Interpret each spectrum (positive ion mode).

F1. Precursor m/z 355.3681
338.3405 / 100 C22H44NO+ loss of NH3, 321.3148 / 22, 303.3040 / 12, 355.3667 / 4 C22H47N2O+ precursor, 135.1167 / 3, 83.0871 / 3, 97.1022 / 3
Call: Tentative composition C22H47N2O+. tR 269 s.

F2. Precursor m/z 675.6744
338.3415 / 100 C22H44NO+, 675.6735 / 36 C44H87N2O2+ precursor, 321.3152 / 12 C22H41O+, 303.3043 / 5 C22H39+
Call: Ion formula C44H87N2O2+; adduct and structure open. Likely class: Fatty Acyls. tR 270 s.

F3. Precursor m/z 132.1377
132.1385 / 100 C7H18NO+ precursor, 86.0971 / 65 C5H12N+ loss of C2H6O, 115.0871 / 15, 58.0662 / 11 C3H8N+ loss of C4H10O, 114.1261 / 6, 115.1371 / 4, 100.1124 / 4 C6H14N+ loss of CH4O, 73.0427 / 4, 90.0908 / 4 C4H12NO+ loss of C3H6, 72.0844 / 3, 70.0696 / 3, 55.0344 / 2
Call: Ion C7H18NO+, likely [M+H]+ of C7H17NO; structure open. Likely class: Organonitrogen compounds. tR 217 s.

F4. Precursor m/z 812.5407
759.4916 / 100 C44H72O8P+ loss of 2 H2O + NH3, 313.2728 / 88 C19H37O3+, 777.5034 / 68 C44H74O9P+ loss of H2O + NH3, 385.2718 / 65, 795.5148 / 60 C44H76O10P+ loss of NH3, 812.5385 / 51 C44H79NO10P+ precursor, 623.5012 / 17, 449.2638 / 8 C22H42O7P+, 311.2362 / 6, 293.2232 / 4 C15H34O3P+
Call: Ion formula C44H79NO10P+; adduct and structure open. Likely class: Glycerophospholipids. tR 302 s.

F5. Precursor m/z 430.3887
430.3870 / 100 C25H52NO4+ precursor, 174.1479 / 13 C9H20NO2+, 297.2780 / 12 C19H37O2+ loss of C6H15NO2, 156.1376 / 3 C9H18NO+, 412.3811 / 1 C25H50NO3+ loss of H2O, 98.0974 / 1 C6H12N+, 413.3583 / 1, 88.1143 / 1, 395.3521 / 1 C25H47O3+ loss of H2O + NH3
Call: Ion C25H52NO4+, likely [M+H]+ of C25H51NO4; structure open. Likely class: Fatty Acyls. tR 256 s.
Structure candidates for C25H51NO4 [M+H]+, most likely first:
  17% CCCCCCCCCCCCCCCC(=O)OC(C)CN(CC(C)O)CC(C)O (in silico)
  83% something else

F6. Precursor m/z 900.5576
623.4999 / 100, 900.5546 / 32 C47H83NO13P+ precursor, 883.5294 / 18 C47H80O13P+ loss of NH3, 883.4979 / 3
Call: [M+NH4]+ of PI 38:6, C47H79O13P (rule-based lipid annotation). tR 307 s.

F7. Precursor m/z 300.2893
283.2621 / 100 C18H35O2+ loss of NH3, 265.2516 / 39 C18H33O+ loss of H2O + NH3, 247.2411 / 27 C18H31+ loss of 2 H2O + NH3, 300.2907 / 16 C18H38NO2+ precursor, 283.1753 / 11, 135.1160 / 7 C10H15+ loss of C8H23NO2, 149.1329 / 7 C11H17+ loss of C7H21NO2, 163.1472 / 6 C12H19+ loss of C6H19NO2, 121.1002 / 5 C9H13+ loss of C9H25NO2, 177.1637 / 5, 57.0724 / 4, 69.0727 / 4, 153.1268 / 4, 191.1772 / 4, 83.0869 / 4, 139.1093 / 4, 97.1026 / 3, 95.0861 / 3, 125.0973 / 3, 199.1689 / 3, 181.1593 / 3, 209.1871 / 3
Call: Ion formula C18H38NO2+; adduct and structure open. tR 182 s.

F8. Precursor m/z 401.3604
383.3506 / 100 C24H47O3+ loss of H2O, 109.1011 / 71 C8H13+, 365.3408 / 43 C24H45O2+ loss of 2 H2O, 127.1106 / 13 C8H15O+, 67.0564 / 9, 88.1152 / 7, 384.2770 / 6, 239.2371 / 5 C16H31O+ loss of C8H18O3, 81.0705 / 3, 272.1562 / 3
Call: Ion C24H49O4+, likely [M+H]+ of C24H48O4; structure open. Likely class: Fatty Acyls. tR 218 s.

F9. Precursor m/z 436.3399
436.3384 / 100 C26H46NO4+ precursor, 149.0234 / 61 C8H5O3+, 391.2825 / 61 C24H39O4+ loss of C2H7N, 167.0323 / 11, 419.3163 / 7 C26H43O4+ loss of NH3, 387.3418 / 6, 279.1584 / 6 C16H23O4+ loss of C10H23N, 315.2953 / 4, 261.1436 / 4, 419.1482 / 4, 353.1866 / 3, 88.1118 / 2, 71.0869 / 2, 87.0802 / 2
Call: Ion C26H46NO4+, likely [M+NH4]+ of C26H42O4; structure open. Likely class: Benzene and substituted derivatives. tR 243 s.

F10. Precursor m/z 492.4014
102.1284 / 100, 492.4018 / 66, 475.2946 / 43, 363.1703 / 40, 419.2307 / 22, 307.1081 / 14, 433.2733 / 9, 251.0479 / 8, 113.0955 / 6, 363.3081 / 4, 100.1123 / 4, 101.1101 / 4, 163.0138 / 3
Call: Unassigned. tR 216 s.

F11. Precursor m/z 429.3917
411.3842 / 100 C26H51O3+ loss of H2O, 109.1019 / 74 C8H13+, 393.3695 / 55 C26H49O2+ loss of 2 H2O, 429.3888 / 26 C26H53O4+ precursor, 127.1118 / 11 C8H15O+, 267.2672 / 9 C18H35O+ loss of C8H18O3, 67.0560 / 7, 165.0899 / 6
Call: Ion C26H53O4+, likely [M+H]+ of C26H52O4; structure open. Likely class: Fatty Acyls. tR 274 s.

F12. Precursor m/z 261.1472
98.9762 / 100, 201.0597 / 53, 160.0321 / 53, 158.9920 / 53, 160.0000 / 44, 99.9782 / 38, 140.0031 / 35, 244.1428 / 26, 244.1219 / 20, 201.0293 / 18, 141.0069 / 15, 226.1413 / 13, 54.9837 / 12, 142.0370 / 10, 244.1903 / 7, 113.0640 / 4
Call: Not annotated. tR 303 s.

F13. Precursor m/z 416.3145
416.3152 / 100 C26H42NO3+ precursor, 343.2251 / 50 C22H31O3+ loss of C4H11N, 135.0805 / 49 C9H11O+, 287.1653 / 38 C18H23O3+ loss of C8H19N, 191.1427 / 33 C13H19O+, 399.2497 / 22, 193.1214 / 16 C12H17O2+, 247.2038 / 12 C17H27O+ loss of C9H15NO2, 249.1848 / 11 C16H25O2+ loss of C10H17NO, 88.1142 / 10, 107.0494 / 10 C7H7O+, 399.3487 / 6, 299.1577 / 5, 147.1172 / 5 C11H15+, 399.2800 / 4, 175.1133 / 4, 163.1080 / 3, 133.0639 / 3 C9H9O+, 399.3302 / 3, 57.0738 / 3, 339.2236 / 2, 199.0761 / 2 C13H11O2+
Call: Ion formula C26H42NO3+; adduct and structure open. Likely class: Benzene and substituted derivatives. tR 256 s.
Structure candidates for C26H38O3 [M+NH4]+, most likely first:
  11% CC(C)(C)c1ccc(OCCCOCCCOc2ccc(C(C)(C)C)cc2)cc1 (in silico)
  89% something else

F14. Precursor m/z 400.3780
400.3785 / 100 C24H50NO3+ precursor, 88.1130 / 20 C5H14N+, 325.3112 / 10 C21H41O2+ loss of C3H9NO, 116.1076 / 7 C6H14NO+, 383.3515 / 5 C24H47O3+ loss of NH3, 383.2766 / 4, 98.0966 / 3 C6H12N+, 271.1513 / 3, 89.1158 / 2, 134.1167 / 2 C6H16NO2+, 351.3194 / 2, 88.0761 / 1 C4H10NO+, 333.3186 / 1, 300.1721 / 1, 199.0699 / 1, 58.0673 / 1, 57.0780 / 1, 74.0995 / 1, 311.2912 / 1, 95.0857 / 1 C7H11+, 299.1633 / 1, 315.3115 / 1
Call: Ion C24H50NO3+, likely [M+H]+ of C24H49NO3; structure open. Likely class: Fatty Acyls. tR 261 s.
Structure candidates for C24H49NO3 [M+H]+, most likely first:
  10% N,N-bis(3-hydroxypropyl)octadecanamide, CCCCCCCCCCCCCCCCCC(=O)N(CCCO)CCCO
  4% N,N-bis(2-hydroxypropyl)octadecanamide, CCCCCCCCCCCCCCCCCC(=O)N(CC(C)O)CC(C)O
  86% something else

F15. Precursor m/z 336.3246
336.3240 / 100 C22H42NO+ precursor, 319.2972 / 46 C22H39O+ loss of NH3, 301.2884 / 14 C22H37+ loss of H2O + NH3, 95.0865 / 4 C7H11+, 83.0863 / 4 C6H11+, 81.0698 / 4 C6H9+, 109.1010 / 3 C8H13+, 121.0994 / 3, 151.1009 / 3, 149.1318 / 3 C11H17+ loss of C11H25NO, 69.0722 / 3, 161.1316 / 3 C12H17+ loss of C10H25NO, 123.1151 / 3, 135.1161 / 2 C10H15+, 254.2467 / 2 C16H32NO+ loss of C6H10, 133.1004 / 2 C10H13+, 97.1019 / 2 C7H13+, 226.2178 / 2 C14H28NO+ loss of C8H14, 240.2249 / 2, 55.0581 / 2, 137.1322 / 2, 67.0571 / 2
Call: Ion formula C22H42NO+; adduct and structure open. tR 231 s.

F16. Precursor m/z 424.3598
239.1489 / 100 C10H23O6+ loss of C12H27N, 424.3635 / 97 C22H50NO6+ precursor, 407.3386 / 29 C22H47O6+ loss of NH3, 133.0848 / 13, 407.3833 / 13, 89.0599 / 10, 323.2311 / 7, 177.1115 / 7, 149.0257 / 5, 325.2766 / 4, 151.0981 / 4, 88.1134 / 3
Call: Laureth-5, CCCCCCCCCCCCOCCOCCOCCOCCOCCO or a close isomer (C22H46O6, [M+NH4]+). Likely class: Organooxygen compounds. tR 309 s.
Structure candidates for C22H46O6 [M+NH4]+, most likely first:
  38% Laureth-5, CCCCCCCCCCCCOCCOCCOCCOCCOCCO
  4% CCCCCCCCCCC(C)OCCOCCOCCOCCOCCO
  58% something else

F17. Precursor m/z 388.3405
371.3132 / 100 C22H43O4+ loss of NH3, 129.0544 / 61 C6H9O3+, 259.1895 / 22 C14H27O4+ loss of C8H19N, 147.0651 / 18 C6H11O4+, 111.0444 / 18 C6H7O2+, 241.1788 / 17, 388.3445 / 14 C22H46NO4+ precursor, 101.0610 / 11 C5H9O2+, 371.2256 / 5, 83.0494 / 3, 71.0869 / 3
Call: Ion formula C22H46NO4+; adduct and structure open. Likely class: Fatty Acyls. tR 251 s.

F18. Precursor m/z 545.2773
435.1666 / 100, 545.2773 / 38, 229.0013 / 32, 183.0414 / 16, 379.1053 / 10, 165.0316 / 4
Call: Not annotated. tR 179 s.

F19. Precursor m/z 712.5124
523.4702 / 100 C33H63O4+ loss of C3H12NO6P, 695.4965 / 10, 88.1133 / 6 C5H14N+, 337.2826 / 5
Call: Level 3: PG 30:0 | C36H71O10P | [M+NH4]+. Sum composition; the individual chains are not resolved. tR 299 s.

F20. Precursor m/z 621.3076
621.3079 / 100 C33H51O7P2+ precursor, 509.1818 / 20 C25H35O7P2+ loss of C8H16, 565.2431 / 19 C29H43O7P2+ loss of C4H8, 453.1206 / 5 C21H27O7P2+ loss of C12H24, 223.0508 / 3, 335.1754 / 3, 279.1147 / 3, 271.2039 / 2 C19H27O+, 535.2347 / 1 C28H41O6P2+ loss of C5H10O, 215.1418 / 1 C15H19O+, 377.0906 / 1 C15H23O7P2+, 591.2940 / 1, 433.1518 / 1, 397.0506 / 1, 479.1571 / 1
Call: Ion C33H51O7P2+, likely [M+H]+ of C33H50O7P2; structure open. Likely class: Benzene and substituted derivatives. tR 294 s.
Structure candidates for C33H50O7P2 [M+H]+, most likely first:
  30% CC(C)(C)c1ccc(OP2OCC3(CO2)COP(=O)(Oc2ccc(C(C)(C)C)cc2C(C)(C)C)OC3)c(C(C)(C)C)c1
  4% CC(C)(C)c1ccc(OP2(=O)OCC3(CO2)COP(=O)(c2ccc(C(C)(C)C)cc2C(C)(C)C)OC3)c(C(C)(C)C)c1 (in silico)
  66% something else

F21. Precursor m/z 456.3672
439.3398 / 100 C26H47O5+ loss of NH3, 456.3664 / 47 C26H50NO5+ precursor, 351.3244 / 46 C23H43O2+ loss of C3H7NO3, 333.3135 / 43 C23H41O+ loss of C3H9NO4, 415.2699 / 28, 315.3032 / 15 C23H39+ loss of C3H11NO5, 361.3102 / 15 C24H41O2+ loss of C2H9NO3, 379.3197 / 8 C24H43O3+ loss of C2H7NO2, 421.3261 / 8, 317.3196 / 6 C23H41+ loss of C3H9NO5, 395.3520 / 6 C25H47O3+ loss of CH3NO2, 335.3275 / 6, 414.2708 / 6, 377.3405 / 5 C25H45O2+ loss of CH5NO3, 127.0753 / 4 C7H11O2+, 397.3300 / 4, 421.3998 / 3
Call: Ion formula C26H50NO5+; adduct and structure open. tR 239 s.

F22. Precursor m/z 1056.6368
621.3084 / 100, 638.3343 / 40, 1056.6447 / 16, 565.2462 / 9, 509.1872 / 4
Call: Not annotated. tR 281 s.

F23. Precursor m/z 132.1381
132.1376 / 100 C7H18NO+ precursor, 86.0974 / 70 C5H12N+ loss of C2H6O, 115.0858 / 13, 58.0684 / 8, 114.1280 / 5 C7H16N+ loss of H2O, 100.1149 / 5, 72.0830 / 4, 90.0928 / 4, 73.0402 / 3, 115.1367 / 2
Call: Ion C7H18NO+, likely [M+H]+ of C7H17NO; structure open. Likely class: Organonitrogen compounds. tR 181 s.

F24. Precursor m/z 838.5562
385.2721 / 100, 339.2880 / 78 C21H39O3+, 838.5556 / 42 C46H81NO10P+ precursor, 821.5269 / 38 C46H78O10P+ loss of NH3, 803.5167 / 25 C46H76O9P+ loss of H2O + NH3, 785.5024 / 13, 649.5204 / 5
Call: Tentative composition C46H81NO10P+. tR 305 s.

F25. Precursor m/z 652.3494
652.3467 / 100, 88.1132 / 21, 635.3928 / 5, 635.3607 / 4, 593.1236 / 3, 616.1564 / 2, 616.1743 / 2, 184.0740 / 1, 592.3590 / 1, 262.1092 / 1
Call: No annotation. tR 206 s.

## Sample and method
Source: Homo sapiens
Material: postmortem serum
Method: positive mode
Clinical group: control (non-SIDS death)
Project: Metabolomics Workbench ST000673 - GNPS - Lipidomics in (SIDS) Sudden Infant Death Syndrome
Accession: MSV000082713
